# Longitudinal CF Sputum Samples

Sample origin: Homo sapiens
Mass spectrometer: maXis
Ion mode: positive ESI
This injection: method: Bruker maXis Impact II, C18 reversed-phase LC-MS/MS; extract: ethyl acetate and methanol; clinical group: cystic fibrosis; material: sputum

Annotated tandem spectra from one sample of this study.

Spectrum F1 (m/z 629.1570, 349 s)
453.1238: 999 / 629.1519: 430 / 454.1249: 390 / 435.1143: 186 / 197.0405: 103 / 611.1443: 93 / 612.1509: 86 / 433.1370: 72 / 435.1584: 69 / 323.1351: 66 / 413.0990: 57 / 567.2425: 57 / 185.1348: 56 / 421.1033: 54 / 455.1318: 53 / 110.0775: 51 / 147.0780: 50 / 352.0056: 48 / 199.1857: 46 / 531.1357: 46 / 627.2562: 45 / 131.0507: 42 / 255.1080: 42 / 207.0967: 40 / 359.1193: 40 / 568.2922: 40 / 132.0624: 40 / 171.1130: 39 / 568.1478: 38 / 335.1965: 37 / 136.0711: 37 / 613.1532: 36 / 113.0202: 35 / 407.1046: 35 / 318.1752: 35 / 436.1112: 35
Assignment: Formula only (level 4): C23H26F2N8O9S, [M+H]+.
Fragment ions: 629.1519 = precursor; 611.1443 = C23H25F2N8O8S+ (H2O lost); 185.1348 = C11H21S+; 131.0507 = C6H11OS+; 110.0775 = C4H10F2N+

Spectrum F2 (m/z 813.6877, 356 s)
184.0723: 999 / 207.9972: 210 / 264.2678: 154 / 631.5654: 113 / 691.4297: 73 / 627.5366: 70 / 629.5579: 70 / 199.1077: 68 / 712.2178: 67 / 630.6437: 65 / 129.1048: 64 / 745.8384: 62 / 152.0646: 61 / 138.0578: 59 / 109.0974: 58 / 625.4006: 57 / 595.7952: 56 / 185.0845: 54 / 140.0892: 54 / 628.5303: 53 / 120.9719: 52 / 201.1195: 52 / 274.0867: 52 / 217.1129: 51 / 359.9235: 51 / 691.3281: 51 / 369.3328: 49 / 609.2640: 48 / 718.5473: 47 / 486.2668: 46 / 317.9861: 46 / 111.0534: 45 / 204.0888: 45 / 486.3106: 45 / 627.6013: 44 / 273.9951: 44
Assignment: [M+H]+ of SM 42:2;O2, C47H93N2O6P (rule-based lipid annotation).
Fragment ions: 631.5654 = C44H73NO+•; 629.5579 = C38H78O4P+ (C9H16N2O2 lost); 369.3328 = C23H45O3+; 264.2678 = C18H34N+; 199.1077 = C7H20O4P+

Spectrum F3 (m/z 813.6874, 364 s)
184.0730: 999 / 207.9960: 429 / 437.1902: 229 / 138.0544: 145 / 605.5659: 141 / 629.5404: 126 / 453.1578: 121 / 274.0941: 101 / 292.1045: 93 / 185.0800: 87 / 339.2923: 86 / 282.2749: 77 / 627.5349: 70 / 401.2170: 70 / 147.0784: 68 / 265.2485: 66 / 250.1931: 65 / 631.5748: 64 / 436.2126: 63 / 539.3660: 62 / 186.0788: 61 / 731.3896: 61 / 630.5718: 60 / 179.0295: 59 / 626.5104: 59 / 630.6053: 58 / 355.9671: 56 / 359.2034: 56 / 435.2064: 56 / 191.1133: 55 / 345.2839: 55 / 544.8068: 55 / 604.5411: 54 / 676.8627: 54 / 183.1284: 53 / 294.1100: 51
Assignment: Fragments are those of a sphingomyelin. Mass fits SM 42:2;O2, C47H93N2O6P, as [M+H]+.
Fragment ions: 401.2170 = C19H34N2O5P+; 147.0784 = C10H11O+; 138.0544 = C7H8NO2+

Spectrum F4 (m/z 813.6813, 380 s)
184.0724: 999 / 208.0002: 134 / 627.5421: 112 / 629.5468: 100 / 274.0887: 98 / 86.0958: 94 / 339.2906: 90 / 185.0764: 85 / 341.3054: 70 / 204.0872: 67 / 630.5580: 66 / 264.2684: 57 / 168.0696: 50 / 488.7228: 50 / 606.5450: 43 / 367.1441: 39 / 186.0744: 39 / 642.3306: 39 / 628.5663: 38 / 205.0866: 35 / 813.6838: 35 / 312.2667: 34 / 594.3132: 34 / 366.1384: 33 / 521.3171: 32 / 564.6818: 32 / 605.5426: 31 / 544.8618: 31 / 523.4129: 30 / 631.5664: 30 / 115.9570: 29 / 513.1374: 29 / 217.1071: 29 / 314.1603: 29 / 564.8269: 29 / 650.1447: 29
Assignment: Fragments are those of a sphingomyelin. Mass fits SM 42:2;O2, C47H93N2O6P, as [M+H]+. Only the total of carbons and double bonds is known.
Fragment ions: 813.6838 = precursor; 627.5421 = C38H76O4P+ (C9H18N2O2 lost); 86.0958 = C5H12N+

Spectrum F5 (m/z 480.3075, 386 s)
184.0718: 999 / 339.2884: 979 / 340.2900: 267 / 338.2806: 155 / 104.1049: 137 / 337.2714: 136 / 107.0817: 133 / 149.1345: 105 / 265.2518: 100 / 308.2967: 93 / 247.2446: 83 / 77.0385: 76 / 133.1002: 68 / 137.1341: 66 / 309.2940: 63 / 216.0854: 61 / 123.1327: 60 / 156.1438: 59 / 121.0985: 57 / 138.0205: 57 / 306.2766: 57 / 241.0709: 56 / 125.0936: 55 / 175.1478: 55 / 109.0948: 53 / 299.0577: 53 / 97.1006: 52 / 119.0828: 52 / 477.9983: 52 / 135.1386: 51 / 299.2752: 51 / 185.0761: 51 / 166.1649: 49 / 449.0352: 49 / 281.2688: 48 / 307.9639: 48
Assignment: Composition C23H47NO7P+; not identified further. Class: Glycerophospholipids. Estimated probability 0.98.
Fragment ions: 339.2884 = C21H39O3+ (C2H8NO4P lost); 338.2806 = C17H41NO3P+ (C6H6O4 lost); 337.2714 = C21H37O3+ (C2H10NO4P lost); 306.2766 = C20H36NO+ (C3H11O6P lost); 265.2518 = C18H33O+; 175.1478 = C13H19+; 133.1002 = C10H13+; 97.1006 = C7H13+; 77.0385 = C6H5+

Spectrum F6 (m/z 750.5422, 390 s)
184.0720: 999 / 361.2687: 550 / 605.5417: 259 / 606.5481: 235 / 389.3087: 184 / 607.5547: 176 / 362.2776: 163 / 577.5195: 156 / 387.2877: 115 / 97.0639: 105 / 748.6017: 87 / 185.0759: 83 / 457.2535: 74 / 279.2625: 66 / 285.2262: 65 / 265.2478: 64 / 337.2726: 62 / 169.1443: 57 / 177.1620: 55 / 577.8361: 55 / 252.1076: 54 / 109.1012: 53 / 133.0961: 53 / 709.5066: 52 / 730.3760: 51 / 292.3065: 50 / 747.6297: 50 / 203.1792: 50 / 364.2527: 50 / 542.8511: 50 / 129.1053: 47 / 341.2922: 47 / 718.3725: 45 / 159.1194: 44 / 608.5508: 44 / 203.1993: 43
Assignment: Best ion formula, uncertain: C43H77NO7P+. Class: Glycerophospholipids. Estimated probability 0.75.
Fragment ions: 577.5195 = C40H67NO+•; 387.2877 = C25H39O3+; 362.2776 = C19H41NO3P+; 337.2726 = C21H37O3+; 203.1993 = C12H27O2+; 177.1620 = C13H21+; 109.1012 = C8H13+; 97.0639 = C6H9O+

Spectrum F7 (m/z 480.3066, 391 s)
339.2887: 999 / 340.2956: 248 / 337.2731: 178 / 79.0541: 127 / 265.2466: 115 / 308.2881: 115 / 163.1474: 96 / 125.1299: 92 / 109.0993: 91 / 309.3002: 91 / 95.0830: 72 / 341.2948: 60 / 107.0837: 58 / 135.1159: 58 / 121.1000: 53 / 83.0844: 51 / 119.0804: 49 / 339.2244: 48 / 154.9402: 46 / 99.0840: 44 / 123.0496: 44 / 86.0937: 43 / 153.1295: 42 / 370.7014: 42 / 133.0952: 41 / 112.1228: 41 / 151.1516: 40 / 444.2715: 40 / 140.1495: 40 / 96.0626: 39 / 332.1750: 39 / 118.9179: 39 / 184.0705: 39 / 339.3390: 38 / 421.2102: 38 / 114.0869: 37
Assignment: lysophosphatidylethanolamine; LPE 18:1; C23H46NO7P; [M+H]+. The chain is known only by its carbons and double bonds.
Fragment ions: 163.1474 = C12H19+; 135.1159 = C10H15+; 121.1000 = C9H13+; 107.0837 = C8H11+; 83.0844 = C6H11+; 79.0541 = C6H7+

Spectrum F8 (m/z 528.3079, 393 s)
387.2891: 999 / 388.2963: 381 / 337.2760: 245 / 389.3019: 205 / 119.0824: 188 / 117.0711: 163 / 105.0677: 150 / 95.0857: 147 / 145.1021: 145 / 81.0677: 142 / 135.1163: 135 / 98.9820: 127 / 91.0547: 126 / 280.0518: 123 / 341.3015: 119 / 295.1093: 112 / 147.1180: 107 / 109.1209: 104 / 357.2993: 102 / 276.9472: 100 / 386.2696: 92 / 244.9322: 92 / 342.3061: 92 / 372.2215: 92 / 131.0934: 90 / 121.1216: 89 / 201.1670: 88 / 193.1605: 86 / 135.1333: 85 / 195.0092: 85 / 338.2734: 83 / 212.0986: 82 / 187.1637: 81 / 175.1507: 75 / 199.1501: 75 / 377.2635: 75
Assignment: [M+H]+ of LPE 22:5, C27H46NO7P (rule-based lipid annotation).
Fragment ions: 389.3019 = C25H41O3+ (C2H6NO4P lost); 388.2963 = C21H43NO3P+ (C6H4O4 lost); 357.2993 = C24H39NO+•; 341.3015 = C21H41O3+ (C6H6NO4P lost); 135.1163 = C10H15+; 95.0857 = C7H11+
